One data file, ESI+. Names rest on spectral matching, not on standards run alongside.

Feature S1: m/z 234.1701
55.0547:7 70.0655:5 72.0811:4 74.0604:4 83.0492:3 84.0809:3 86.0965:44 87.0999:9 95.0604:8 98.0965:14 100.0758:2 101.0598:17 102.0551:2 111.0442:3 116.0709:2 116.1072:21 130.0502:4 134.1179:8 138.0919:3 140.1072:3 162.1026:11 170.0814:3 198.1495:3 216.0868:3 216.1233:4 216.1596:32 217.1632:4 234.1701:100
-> Ion C11H24NO4+, likely [M+H]+ of C11H23NO4; structure open. Retention 21 s.

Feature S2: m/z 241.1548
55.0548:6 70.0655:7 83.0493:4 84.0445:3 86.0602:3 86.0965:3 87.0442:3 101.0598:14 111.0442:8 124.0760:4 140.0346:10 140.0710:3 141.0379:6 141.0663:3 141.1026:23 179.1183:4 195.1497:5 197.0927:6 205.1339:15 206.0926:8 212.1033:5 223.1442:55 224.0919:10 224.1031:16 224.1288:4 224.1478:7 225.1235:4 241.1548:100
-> Composition C12H21N2O3+; not identified further. Retention 24 s.
Possible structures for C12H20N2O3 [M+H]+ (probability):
  O=C(O)CCCCN1CCCC2C(=O)NCC21 0.17
  other 0.83

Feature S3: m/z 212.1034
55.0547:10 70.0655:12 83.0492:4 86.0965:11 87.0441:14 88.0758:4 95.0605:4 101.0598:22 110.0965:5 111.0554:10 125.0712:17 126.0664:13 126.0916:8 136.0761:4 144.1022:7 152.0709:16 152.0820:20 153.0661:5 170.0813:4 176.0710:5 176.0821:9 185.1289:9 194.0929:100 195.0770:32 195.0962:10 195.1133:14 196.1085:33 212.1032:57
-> Ion C9H14N3O3+, likely [M+H]+ of C9H13N3O3; structure open. Retention 25 s.

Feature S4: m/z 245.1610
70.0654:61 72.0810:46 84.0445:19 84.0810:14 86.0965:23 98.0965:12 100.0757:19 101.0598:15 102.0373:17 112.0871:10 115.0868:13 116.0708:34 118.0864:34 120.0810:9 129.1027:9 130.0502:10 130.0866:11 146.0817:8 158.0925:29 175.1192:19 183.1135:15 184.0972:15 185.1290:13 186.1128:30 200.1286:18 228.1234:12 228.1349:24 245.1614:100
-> Ion C10H21N4O3+, likely [M+H]+ of C10H20N4O3; structure open. Class: Carboxylic acids and derivatives. Retention 27 s.
Possible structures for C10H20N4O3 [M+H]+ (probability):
  C4:0 N-Acyl Arginine, CCCC(=O)NC(CCCNC(=N)N)C(=O)O (in silico) 0.07
  CC(C)C(=O)NC(CCCNC(=N)N)C(=O)O (in silico) 0.04
  other 0.89

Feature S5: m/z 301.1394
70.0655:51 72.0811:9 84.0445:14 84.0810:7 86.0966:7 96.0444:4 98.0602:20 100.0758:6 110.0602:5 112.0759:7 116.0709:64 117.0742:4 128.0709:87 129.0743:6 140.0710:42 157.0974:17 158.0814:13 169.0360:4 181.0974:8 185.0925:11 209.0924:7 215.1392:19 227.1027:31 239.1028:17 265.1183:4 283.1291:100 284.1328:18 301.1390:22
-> Ion C13H21N2O6+, likely [M+H]+ of C13H20N2O6; structure open. Retention 30 s.

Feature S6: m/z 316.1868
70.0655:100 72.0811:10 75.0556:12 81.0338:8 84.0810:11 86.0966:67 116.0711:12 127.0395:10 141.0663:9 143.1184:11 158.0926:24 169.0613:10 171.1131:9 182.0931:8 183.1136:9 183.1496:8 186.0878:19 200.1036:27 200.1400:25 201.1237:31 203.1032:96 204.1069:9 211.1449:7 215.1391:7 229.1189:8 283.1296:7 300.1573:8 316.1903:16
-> Ion C14H26N3O5+, likely [M+H]+ of C14H25N3O5; structure open. Retention 37 s.

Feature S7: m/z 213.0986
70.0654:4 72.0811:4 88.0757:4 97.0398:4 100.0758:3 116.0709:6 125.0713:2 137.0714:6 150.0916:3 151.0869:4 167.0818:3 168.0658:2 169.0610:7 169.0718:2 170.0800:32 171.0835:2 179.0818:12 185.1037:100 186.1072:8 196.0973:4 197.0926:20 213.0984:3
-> Ion C8H13N4O3+, likely [M+H]+ of C8H12N4O3; structure open. Retention 39 s.
Possible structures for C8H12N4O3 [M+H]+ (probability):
  CN(C=O)c1c(N)n(C)c(=O)n(C)c1=O 0.48
  other 0.52

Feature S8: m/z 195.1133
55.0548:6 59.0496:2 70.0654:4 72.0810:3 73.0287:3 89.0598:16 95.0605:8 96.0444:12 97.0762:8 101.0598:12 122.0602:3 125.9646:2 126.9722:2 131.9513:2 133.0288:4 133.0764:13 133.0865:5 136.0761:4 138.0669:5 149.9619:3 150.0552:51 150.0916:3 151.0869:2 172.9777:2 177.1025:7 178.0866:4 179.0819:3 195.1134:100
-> Best ion formula, uncertain: C10H15N2O2+. Retention 40 s.

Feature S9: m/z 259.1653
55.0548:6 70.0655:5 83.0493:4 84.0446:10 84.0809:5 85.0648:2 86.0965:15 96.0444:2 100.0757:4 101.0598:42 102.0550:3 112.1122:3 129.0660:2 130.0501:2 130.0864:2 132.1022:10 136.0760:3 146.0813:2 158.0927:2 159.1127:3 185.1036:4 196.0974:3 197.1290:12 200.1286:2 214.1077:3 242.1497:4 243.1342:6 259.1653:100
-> Composition C12H23N2O4+; not identified further. Class: Carboxylic acids and derivatives. Retention 40 s.

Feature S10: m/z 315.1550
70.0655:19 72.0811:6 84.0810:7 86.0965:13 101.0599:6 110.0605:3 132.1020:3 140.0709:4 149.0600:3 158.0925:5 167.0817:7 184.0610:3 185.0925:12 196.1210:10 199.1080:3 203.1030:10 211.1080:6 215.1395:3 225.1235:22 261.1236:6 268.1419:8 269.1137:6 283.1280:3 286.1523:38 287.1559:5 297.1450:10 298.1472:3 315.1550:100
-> Best ion formula, uncertain: C14H23N2O6+. Retention 42 s.

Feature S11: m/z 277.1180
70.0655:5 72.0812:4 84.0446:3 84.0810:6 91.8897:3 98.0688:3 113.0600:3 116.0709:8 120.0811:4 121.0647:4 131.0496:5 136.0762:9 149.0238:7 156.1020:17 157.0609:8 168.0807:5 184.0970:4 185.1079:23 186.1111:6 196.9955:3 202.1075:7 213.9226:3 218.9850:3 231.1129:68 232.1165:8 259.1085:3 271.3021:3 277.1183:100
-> Ion C14H17N2O4+, likely [M+H]+ of C14H16N2O4; structure open. Retention 48 s.

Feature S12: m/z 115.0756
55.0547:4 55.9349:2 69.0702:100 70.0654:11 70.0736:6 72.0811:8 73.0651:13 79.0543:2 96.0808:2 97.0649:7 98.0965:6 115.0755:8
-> Gamma-Caprolactone, C6H10O2, [M+H]+, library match (level 2). SMILES O=C1CCC(CC)O1. Compound class: Organoheterocyclic compounds > Lactones. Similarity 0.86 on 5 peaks. Retention 48 s.

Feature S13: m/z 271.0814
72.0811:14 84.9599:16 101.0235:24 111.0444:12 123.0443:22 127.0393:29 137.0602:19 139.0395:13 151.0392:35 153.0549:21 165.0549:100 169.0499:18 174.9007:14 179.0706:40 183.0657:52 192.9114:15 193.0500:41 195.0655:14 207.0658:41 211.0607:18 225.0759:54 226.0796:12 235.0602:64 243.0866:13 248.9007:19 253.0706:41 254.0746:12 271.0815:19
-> Ion C12H15O7+, likely [M+H]+ of C12H14O7; structure open. Retention 52 s.

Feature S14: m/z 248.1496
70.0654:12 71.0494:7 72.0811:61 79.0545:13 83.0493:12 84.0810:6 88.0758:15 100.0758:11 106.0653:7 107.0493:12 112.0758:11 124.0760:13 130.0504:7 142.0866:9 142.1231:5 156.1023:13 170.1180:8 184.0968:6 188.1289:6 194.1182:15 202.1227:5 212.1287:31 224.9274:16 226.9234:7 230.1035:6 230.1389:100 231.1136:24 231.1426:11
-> Ion C11H22NO5+, likely [M+H]+ of C11H21NO5; structure open. Retention 52 s.

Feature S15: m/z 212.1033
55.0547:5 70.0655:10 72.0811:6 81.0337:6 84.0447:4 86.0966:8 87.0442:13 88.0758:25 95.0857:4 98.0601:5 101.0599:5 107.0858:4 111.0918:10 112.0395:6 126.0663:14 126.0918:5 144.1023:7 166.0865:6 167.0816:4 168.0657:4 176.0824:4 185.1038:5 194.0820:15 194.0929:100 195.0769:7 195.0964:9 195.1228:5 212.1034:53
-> Ion C9H14N3O3+, likely [M+H]+ of C9H13N3O3; structure open. Retention 55 s.

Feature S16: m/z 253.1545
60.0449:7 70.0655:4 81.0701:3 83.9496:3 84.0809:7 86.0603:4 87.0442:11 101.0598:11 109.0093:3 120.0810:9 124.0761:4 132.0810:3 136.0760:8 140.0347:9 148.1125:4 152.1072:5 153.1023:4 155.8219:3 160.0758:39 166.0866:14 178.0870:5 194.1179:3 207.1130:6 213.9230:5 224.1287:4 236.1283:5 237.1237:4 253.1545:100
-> Formula only (level 4): C13H20N2O3, [M+H]+. Retention 55 s.

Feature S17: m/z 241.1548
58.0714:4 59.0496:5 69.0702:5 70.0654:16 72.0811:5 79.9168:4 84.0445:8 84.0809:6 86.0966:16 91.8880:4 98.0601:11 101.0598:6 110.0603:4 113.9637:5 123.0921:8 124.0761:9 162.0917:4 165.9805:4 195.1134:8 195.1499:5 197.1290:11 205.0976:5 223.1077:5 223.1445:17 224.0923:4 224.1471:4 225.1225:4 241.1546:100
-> Ion C12H21N2O3+, likely [M+H]+ of C12H20N2O3; structure open. Retention 56 s.

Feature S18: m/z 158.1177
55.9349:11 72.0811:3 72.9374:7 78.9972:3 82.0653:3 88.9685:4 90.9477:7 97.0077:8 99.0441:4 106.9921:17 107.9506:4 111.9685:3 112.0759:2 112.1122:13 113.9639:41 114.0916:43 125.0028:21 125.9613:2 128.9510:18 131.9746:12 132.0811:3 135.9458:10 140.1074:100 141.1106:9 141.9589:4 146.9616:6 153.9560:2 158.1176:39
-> Composition C8H16NO2+; not identified further. Retention 60 s.

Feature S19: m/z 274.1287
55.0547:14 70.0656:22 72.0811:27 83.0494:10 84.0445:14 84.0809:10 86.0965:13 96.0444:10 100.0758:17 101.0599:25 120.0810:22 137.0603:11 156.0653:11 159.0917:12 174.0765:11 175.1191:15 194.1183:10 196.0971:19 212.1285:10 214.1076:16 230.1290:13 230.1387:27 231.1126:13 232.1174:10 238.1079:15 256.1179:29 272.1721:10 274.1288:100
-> Best ion formula, uncertain: C12H20NO6+. Retention 66 s.

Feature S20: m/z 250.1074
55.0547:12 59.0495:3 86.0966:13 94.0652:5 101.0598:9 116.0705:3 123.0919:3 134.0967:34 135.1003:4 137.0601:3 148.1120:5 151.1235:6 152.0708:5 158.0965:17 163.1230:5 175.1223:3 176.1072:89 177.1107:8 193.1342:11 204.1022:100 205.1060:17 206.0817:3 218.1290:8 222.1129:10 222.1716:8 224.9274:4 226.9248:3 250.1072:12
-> Composition C13H16NO4+; not identified further. Retention 69 s.

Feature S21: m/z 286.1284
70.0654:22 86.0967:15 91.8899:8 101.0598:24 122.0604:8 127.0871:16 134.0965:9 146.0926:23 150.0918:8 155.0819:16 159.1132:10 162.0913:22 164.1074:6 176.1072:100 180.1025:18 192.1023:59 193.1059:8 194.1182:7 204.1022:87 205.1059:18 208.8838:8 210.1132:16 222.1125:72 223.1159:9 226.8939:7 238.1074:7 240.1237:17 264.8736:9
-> Ion C13H20NO6+, likely [M+H]+ of C13H19NO6; structure open. Retention 71 s.

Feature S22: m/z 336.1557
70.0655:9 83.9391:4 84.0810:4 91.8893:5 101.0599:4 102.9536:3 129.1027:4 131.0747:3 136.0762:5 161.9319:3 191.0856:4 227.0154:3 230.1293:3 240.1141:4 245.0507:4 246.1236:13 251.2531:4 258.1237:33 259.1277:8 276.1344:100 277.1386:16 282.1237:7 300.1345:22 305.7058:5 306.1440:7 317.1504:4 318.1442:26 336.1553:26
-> Ion C16H22N3O5+, likely [M+H]+ of C16H21N3O5; structure open. Retention 72 s.

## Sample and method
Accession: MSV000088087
